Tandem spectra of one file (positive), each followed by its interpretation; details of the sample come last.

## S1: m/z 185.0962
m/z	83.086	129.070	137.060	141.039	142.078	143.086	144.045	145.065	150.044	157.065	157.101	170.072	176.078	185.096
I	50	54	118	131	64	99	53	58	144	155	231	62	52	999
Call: Ion formula C13H13O+; adduct and structure open. RT = 4.3 min

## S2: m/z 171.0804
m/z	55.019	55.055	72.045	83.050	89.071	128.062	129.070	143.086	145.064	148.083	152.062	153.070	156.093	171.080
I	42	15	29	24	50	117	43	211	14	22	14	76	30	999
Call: Ion formula C12H11O+; adduct and structure open. RT = 4.3 min

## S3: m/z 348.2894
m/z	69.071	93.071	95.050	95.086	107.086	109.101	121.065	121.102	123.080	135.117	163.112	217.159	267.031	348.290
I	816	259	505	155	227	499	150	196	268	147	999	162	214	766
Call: Ion formula C22H38NO2+; adduct and structure open. RT = 4.4 min

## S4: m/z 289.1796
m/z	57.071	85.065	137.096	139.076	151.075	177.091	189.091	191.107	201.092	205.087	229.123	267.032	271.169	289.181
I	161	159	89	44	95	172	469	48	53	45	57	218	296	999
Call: Ion formula C18H25O3+; adduct and structure open. RT = 4.4 min

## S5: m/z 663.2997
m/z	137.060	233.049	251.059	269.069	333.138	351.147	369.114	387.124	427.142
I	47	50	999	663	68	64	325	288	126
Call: Unassigned. RT = 4.3 min

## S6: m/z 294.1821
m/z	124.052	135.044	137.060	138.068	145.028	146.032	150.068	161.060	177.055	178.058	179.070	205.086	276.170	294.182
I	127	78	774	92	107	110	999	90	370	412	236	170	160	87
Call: No confident match or formula. RT = 4.3 min

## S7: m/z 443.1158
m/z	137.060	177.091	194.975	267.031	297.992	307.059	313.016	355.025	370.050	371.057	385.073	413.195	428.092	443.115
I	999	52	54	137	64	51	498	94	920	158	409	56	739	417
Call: Not annotated. RT = 4.3 min

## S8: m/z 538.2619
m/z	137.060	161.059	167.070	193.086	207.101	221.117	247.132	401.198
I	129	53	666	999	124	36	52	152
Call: Unassigned. RT = 4.4 min

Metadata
Organism listed for the study: Homo sapiens
Instrument: Q Exactive
Method: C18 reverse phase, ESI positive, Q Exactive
Material: food: ginger
Extract: methanol-water (1:1)
Title: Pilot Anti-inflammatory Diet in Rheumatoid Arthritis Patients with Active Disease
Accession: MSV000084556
